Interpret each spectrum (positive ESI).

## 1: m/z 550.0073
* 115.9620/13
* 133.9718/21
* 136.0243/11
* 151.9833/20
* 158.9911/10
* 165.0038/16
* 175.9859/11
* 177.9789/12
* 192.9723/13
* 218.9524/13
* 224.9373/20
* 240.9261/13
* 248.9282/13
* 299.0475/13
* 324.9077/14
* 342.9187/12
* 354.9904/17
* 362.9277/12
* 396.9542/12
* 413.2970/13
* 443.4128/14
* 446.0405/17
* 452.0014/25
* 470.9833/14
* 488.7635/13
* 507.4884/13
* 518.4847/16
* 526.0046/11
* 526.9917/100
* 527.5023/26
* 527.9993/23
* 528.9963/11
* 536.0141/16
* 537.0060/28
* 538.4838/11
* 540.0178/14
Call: Unassigned. Observed at 141 s.

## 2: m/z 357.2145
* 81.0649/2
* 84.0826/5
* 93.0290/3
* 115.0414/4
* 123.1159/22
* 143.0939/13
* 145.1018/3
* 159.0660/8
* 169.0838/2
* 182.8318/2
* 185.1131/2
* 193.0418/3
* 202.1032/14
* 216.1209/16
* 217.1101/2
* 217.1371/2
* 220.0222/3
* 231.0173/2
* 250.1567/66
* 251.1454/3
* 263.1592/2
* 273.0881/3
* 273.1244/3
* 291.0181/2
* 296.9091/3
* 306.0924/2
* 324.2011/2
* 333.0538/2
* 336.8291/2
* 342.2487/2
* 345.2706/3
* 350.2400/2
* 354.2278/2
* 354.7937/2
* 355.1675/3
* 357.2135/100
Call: Not annotated. Observed at 167 s.

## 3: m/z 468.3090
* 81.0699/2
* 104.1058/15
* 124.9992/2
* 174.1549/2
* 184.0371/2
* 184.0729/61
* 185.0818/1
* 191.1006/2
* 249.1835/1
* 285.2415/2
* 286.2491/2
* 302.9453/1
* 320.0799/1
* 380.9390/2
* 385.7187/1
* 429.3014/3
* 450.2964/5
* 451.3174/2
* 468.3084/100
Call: Main product ions: 450.2964 C22H45NO6P+, 184.0729 C5H15NO4P+, 104.1058 C5H14NO+. Fragments are those of a lysophosphatidylcholine. Mass fits LPC 14:0, C22H46NO7P, as [M+H]+. Branching and the place of the chain on the backbone are not determined. Observed at 386 s.

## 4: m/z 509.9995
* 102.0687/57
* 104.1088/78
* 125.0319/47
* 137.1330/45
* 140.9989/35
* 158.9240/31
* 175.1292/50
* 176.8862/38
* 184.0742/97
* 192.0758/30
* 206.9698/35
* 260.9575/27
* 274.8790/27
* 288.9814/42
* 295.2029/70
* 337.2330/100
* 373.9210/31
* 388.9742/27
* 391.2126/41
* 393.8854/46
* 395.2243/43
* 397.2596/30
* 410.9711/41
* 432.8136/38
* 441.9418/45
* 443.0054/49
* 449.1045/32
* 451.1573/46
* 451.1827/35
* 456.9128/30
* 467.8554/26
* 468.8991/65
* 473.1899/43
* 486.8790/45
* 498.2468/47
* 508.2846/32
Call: No confident match or formula. Observed at 311 s.

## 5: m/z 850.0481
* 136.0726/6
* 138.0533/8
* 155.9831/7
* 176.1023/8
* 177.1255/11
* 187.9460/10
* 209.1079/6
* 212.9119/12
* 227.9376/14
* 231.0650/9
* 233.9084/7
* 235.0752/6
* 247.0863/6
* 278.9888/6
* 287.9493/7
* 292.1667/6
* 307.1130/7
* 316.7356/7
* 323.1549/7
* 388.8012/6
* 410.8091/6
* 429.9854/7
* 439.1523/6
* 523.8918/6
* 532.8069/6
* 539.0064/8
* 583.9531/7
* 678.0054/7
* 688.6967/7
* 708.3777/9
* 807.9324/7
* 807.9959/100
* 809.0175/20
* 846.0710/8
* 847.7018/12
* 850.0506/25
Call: Not annotated. Observed at 334 s.

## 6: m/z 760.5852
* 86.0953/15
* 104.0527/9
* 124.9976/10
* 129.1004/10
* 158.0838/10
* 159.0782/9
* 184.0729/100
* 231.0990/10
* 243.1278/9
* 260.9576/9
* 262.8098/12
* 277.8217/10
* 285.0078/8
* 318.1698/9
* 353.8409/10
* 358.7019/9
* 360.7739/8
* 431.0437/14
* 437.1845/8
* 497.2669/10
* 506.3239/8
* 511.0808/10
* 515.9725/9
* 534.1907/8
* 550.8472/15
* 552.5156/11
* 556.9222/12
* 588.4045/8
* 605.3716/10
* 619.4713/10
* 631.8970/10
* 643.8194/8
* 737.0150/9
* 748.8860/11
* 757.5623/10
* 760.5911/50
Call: Peaks explained: 184.0729 C5H15NO4P+, 86.0953 C5H12N+. Fragments are those of a phosphatidylcholine. Mass fits PC 34:1, C42H82NO8P, as [M+H]+. Sum composition; the individual chains are not resolved. Observed at 389 s.

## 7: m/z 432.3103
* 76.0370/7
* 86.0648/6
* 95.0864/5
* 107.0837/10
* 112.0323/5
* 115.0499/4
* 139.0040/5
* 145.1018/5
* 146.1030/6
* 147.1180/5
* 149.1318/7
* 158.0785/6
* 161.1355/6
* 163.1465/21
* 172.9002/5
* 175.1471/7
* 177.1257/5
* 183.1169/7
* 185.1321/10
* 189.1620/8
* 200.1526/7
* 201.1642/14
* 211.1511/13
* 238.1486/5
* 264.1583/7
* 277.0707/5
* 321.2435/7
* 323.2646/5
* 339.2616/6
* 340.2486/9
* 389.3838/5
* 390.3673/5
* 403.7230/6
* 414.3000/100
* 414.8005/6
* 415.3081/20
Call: Main product ions: 414.3000 C26H40NO3+, 340.2486 C19H34NO4+, 189.1620 C14H21+, 185.1321 C14H17+, 175.1471 C13H19+, 163.1465 C12H19+. Glycoursodeoxycholic acid, CC(CCC(=O)NCC(=O)O)C1CCC2C3C(O)CC4CC(O)CCC4(C)C3CCC12C or a close isomer (C26H43NO5, [M+H-H2O]+). Class: Steroids and steroid derivatives. Observed at 330 s.
Chance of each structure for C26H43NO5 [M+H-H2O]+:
Glycoursodeoxycholic acid, CC(CCC(=O)NCC(=O)O)C1CCC2C3C(O)CC4CC(O)CCC4(C)C3CCC12C, p=17%
glycodeoxycholic acid, CC(CCC(=O)NCC(=O)O)C1CCC2C3CCC4CC(O)CCC4(C)C3CC(O)C12C, p=11%
Glycohyodeoxycholic acid, CC(CCC(=O)NCC(=O)O)C1CCC2C3CC(O)C4CC(O)CCC4(C)C3CCC12C, p=5%
none of these, p=67%

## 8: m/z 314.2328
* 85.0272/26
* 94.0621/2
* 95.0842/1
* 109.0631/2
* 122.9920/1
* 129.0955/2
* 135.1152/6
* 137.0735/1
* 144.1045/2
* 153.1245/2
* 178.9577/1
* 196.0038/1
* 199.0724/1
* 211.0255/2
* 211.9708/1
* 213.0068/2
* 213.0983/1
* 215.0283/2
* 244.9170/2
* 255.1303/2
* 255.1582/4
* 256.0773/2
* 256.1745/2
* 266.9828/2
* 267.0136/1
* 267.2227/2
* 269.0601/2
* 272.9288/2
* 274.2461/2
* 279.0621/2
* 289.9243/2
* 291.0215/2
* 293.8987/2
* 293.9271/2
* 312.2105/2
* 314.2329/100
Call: Fragment formulas: 135.1152 C10H15+, 85.0272 C4H5O2+. Composition C17H32NO4+; not identified further. Class: Fatty Acyls. Observed at 264 s.

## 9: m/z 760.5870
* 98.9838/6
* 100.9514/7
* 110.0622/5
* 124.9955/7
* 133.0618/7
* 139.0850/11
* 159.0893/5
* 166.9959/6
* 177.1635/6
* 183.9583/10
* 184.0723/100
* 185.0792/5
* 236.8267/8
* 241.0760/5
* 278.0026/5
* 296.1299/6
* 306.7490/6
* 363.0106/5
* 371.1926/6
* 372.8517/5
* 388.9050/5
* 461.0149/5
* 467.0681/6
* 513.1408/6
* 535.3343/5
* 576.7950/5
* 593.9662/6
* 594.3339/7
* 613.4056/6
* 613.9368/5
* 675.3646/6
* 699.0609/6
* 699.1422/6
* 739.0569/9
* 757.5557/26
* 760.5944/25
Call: Fragments: 184.0723 C5H15NO4P+, 98.9838 H4O4P+. Fragments are those of a phosphatidylcholine. Mass fits PC 34:1, C42H82NO8P, as [M+H]+. Observed at 391 s.

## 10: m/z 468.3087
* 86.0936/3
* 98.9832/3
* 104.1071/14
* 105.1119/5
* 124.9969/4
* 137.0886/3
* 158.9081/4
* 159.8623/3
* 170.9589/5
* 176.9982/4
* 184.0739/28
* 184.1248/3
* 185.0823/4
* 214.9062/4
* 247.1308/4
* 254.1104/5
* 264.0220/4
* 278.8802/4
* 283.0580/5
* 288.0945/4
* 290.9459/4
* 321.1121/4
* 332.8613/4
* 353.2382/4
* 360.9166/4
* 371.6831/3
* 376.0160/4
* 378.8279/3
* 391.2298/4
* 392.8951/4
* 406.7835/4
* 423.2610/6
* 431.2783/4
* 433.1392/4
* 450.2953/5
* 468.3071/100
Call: Fragment formulas: 450.2953 C22H45NO6P+, 247.1308 C15H19O3+, 184.0739 C12H10NO+, 104.1071 C5H14NO+. Lipid: LPC 14:0 (C22H46NO7P, [M+H]+). The spectrum gives chain length, not branching or attachment site. Observed at 387 s.

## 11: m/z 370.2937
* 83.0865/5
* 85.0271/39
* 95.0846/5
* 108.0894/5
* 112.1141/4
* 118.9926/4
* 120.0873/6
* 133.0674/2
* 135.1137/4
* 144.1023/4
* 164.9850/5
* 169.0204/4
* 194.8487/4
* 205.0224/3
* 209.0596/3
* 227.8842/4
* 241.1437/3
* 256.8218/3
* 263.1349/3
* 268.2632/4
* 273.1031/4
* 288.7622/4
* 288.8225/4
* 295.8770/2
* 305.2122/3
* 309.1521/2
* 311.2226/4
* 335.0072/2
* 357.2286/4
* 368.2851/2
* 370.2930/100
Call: Peaks explained: 95.0846 C7H11+, 85.0271 C4H5O2+. acylcarnitine; CAR 14:1; C21H39NO4; [M+H]+. Observed at 378 s.

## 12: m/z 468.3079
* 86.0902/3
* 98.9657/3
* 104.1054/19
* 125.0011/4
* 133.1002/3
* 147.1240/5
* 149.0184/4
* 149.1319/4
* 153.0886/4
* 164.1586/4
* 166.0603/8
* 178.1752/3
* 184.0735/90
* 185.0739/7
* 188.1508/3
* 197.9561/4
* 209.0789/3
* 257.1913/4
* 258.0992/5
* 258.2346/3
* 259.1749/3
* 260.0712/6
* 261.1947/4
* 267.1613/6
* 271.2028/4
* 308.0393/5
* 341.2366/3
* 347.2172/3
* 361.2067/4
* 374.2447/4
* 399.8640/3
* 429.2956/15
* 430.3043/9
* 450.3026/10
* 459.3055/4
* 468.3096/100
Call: Main product ions: 429.2956 C20H46O7P+, 374.2447 C19H37NO4P+, 271.2028 C19H27O+, 184.0735 C5H15NO4P+, 149.1319 C11H17+, 104.1054 C5H14NO+. Level 3: LPC 14:0 | C22H46NO7P | [M+H]+. Observed at 384 s.

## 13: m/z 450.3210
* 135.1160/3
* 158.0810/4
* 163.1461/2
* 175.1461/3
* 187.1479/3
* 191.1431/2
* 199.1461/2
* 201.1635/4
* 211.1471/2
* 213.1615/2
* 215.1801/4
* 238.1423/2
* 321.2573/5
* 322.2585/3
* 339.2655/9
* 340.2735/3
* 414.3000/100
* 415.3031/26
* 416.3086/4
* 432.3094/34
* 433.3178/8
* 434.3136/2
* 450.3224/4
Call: [M+H]+ of Glycoursodeoxycholic acid (C26H43NO5); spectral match. CC(CCC(=O)NCC(=O)O)C1CCC2C3C(O)CC4CC(O)CCC4(C)C3CCC12C. Observed at 333 s.

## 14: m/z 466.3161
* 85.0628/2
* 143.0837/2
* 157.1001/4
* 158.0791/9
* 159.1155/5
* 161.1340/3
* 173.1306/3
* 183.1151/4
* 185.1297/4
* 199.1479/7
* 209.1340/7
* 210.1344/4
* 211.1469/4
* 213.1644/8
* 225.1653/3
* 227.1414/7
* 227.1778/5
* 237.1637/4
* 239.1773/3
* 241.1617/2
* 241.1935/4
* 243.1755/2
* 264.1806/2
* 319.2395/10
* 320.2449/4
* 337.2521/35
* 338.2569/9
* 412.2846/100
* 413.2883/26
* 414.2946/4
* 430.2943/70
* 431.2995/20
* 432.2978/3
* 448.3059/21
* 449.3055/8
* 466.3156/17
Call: The precursor loses H4O2 (two waters) to 430.2943. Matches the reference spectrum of glycocholic acid. Formula C26H43NO6, ion [M+H]+, structure CC(CCC(=O)NCC(=O)O)C1CCC2C3C(O)CC4CC(O)CCC4(C)C3CC(O)C12C. Stereochemistry is not determined. Observed at 286 s.

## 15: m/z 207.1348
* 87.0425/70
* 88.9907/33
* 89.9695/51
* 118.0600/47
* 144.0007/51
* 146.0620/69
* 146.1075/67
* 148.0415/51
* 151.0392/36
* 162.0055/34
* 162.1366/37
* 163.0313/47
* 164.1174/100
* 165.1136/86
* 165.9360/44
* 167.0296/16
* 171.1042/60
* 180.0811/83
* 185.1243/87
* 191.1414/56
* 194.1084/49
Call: No annotation. Observed at 245 s.

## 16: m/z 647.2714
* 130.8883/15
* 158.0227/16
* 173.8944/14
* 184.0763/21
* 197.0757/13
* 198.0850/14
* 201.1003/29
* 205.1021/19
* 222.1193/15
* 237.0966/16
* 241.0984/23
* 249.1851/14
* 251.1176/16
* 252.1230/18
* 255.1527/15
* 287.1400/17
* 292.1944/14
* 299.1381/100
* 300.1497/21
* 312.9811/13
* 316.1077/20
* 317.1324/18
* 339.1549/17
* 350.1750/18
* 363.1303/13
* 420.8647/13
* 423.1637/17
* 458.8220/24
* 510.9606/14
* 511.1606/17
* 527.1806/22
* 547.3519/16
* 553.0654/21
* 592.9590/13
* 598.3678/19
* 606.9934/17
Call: No confident match or formula. Observed at 361 s.

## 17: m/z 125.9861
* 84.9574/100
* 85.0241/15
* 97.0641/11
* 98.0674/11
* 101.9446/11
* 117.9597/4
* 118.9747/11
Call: Not annotated. Observed at 171 s.

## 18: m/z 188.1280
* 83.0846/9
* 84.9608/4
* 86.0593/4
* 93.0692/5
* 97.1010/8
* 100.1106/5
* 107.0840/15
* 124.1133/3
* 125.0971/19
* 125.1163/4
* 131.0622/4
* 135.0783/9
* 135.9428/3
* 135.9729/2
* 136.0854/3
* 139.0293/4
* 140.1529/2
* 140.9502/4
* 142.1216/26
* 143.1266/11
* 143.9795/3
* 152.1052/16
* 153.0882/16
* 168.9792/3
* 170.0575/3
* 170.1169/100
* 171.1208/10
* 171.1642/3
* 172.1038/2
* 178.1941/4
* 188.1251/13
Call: Peaks explained: 170.1169 C9H16NO2+, 152.1052 C9H14NO+, 142.1216 C8H16NO+, 107.0840 C8H11+. Ion C9H18NO3+, likely [M+H]+ of C9H17NO3; structure open. Class: Fatty Acyls. Observed at 128 s.
Chance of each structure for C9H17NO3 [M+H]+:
9-amino-9-oxononanoic acid, NC(=O)CCCCCCCC(=O)O, p=43%
8-amino-7-oxononanoic acid, CC(N)C(=O)CCCCCC(=O)O, p=7%
8-amino-2-methyl-8-oxooctanoic acid, CC(CCCCCC(N)=O)C(=O)O, p=5%
none of these, p=45%

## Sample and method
Acquired on: maXis 4G
Sample: run type: blank
Study: Nobel twin study blood plasma
Tags: blood, serum, twins, NAFLD, Cirrhosis
